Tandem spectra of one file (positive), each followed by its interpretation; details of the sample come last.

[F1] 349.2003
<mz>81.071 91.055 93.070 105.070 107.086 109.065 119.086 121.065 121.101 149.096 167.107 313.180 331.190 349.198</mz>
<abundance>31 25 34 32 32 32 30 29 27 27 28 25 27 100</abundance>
<assignment>"C6H9+" "C7H7+" "C7H9+" "C8H9+" "C8H11+" "C7H9O+" "C9H11+" "C8H9O+" "C9H13+" "C10H13O+" "C10H15O2+" "" "" "C20H29O5+ precursor"</assignment>
ID: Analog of 4-Androsten-11beta-ol-3,17-dione (CC12CC(O)C3C(CCC4=CC(=O)CCC43C)C1CCC2=O); mass difference +46.0055, +CH2O2. Ion C20H29O5+, neutral C20H28O5. The link is tentative. It comes off at 7.1 min.

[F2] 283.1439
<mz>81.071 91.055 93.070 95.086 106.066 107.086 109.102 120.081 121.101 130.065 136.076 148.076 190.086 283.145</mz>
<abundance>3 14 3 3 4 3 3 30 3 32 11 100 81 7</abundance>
<assignment>"" "C7H7+" "" "" "C7H8N+" "" "" "C8H10N+" "" "C9H8N+" "C8H10NO+" "C9H10NO+" "C11H12NO2+ loss of C6H7N" "C17H19N2O2+ precursor"</assignment>
ID: Likely formula C17H18N2O2 ([M+H]+, ion C17H19N2O2+). It comes off at 7.4 min.
Structure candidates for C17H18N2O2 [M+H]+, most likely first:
- N-phenyl-3-[(2-phenylacetyl)amino]propanamide, O=C(Cc1ccccc1)NCCC(=O)Nc1ccccc1 0.06
- Nc1ccccc1C(=O)CCNC(=O)Cc1ccccc1 (in silico) 0.04
- something else 0.90

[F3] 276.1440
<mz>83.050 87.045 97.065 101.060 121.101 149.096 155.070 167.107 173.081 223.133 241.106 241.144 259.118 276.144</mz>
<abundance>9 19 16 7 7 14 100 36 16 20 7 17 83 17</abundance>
<assignment>"C5H7O+" "C4H7O2+" "C6H9O+" "C5H9O2+" "C9H13+" "C10H13O+" "C8H11O3+" "C10H15O2+" "C8H13O4+" "" "" "" "C12H19O6+ loss of NH3" "C12H22NO6+ precursor"</assignment>
ID: Ion formula C12H22NO6+; adduct and structure open. It comes off at 6.9 min.

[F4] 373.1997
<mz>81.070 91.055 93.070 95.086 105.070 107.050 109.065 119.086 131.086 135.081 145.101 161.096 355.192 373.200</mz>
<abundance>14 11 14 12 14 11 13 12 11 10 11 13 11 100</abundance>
<assignment>"C6H9+" "C7H7+" "C7H9+" "C7H11+" "C8H9+" "C7H7O+" "C7H9O+" "C9H11+" "C10H11+" "C9H11O+" "C11H13+" "C11H13O+" "" "C22H29O5+ precursor"</assignment>
ID: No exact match. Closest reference: Canrenoic acid, CC12CCC(=O)C=C1C=CC1C2CCC2(C)C1CCC2(O)CCC(=O)O ([M+H]+ 359.2217), shifted by +13.9793 (+O -H2). That gives C22H28O5 ([M+H]+). The formula is firmer than the structure. It comes off at 7.5 min.

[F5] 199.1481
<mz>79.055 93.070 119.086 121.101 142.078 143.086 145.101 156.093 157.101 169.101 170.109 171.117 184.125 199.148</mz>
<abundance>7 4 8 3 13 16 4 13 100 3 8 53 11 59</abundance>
<assignment>"C6H7+" "" "C9H11+ loss of C6H8" "" "C11H10+•" "C11H11+ loss of C4H8" "" "C12H12+•" "C12H13+ loss of C3H6" "" "" "C13H15+ loss of C2H4" "C14H16+•" "C15H19+ precursor"</assignment>
ID: Ion formula C15H19+; adduct and structure open. It comes off at 7.5 min.

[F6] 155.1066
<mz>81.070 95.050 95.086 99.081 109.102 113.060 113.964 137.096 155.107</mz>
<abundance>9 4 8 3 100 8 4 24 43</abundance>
<assignment>"C6H9+ loss of C3H6O2" "C6H7O+ loss of C3H8O" "C7H11+ loss of C2H4O2" "" "C8H13+ loss of CH2O2" "C6H9O2+ loss of C3H6" "" "C9H13O+ loss of H2O" "C9H15O2+ precursor"</assignment>
ID: Likely formula C9H14O2 ([M+H]+, ion C9H15O2+). It comes off at 7.1 min.
Structure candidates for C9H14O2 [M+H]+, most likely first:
- 2-nonen-4-olide, CCCCCC1C=CC(=O)O1 0.43
- 2-butan-2-yl-2,3-dihydropyran-6-one, CCC(C)C1CC=CC(=O)O1 0.05
- 2-butyl-3-methyl-2H-furan-5-one, CCCCC1OC(=O)C=C1C 0.03
- something else 0.49

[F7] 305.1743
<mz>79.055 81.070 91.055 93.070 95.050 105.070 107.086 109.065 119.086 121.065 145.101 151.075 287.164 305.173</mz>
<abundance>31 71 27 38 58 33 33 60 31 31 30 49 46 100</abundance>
<assignment>"C6H7+" "C6H9+" "C7H7+" "C7H9+" "C6H7O+" "C8H9+" "C8H11+" "C7H9O+" "C9H11+" "C8H9O+" "C11H13+" "C9H11O2+" "C18H23O3+ loss of H2O" "C18H25O4+ precursor"</assignment>
ID: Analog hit: Dihydroartemisinin | CC1CCC2C(C)C(O)OC3OC4(C)CCC1C32OO4 | [M+H-2H2O]+ | delta +56.0262 | +C3H4O. Ion formula C18H25O4+. The formula is firmer than the structure. It comes off at 7.2 min.

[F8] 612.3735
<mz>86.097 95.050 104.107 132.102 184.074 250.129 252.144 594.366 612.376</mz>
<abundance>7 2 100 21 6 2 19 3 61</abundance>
<assignment>"C5H12N+" "" "C5H14NO+" "C6H14NO2+" "" "" "C10H22NO6+" "" "C32H54NO10+ precursor"</assignment>
ID: Precursor ion composition C32H54NO10+; no structure assigned. It comes off at 7.1 min.

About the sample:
Source given for the study: environmental samples
Mass spectrometer: Q Exactive
Extract: PPL solid-phase extraction
Material: seawater dissolved organic matter
Data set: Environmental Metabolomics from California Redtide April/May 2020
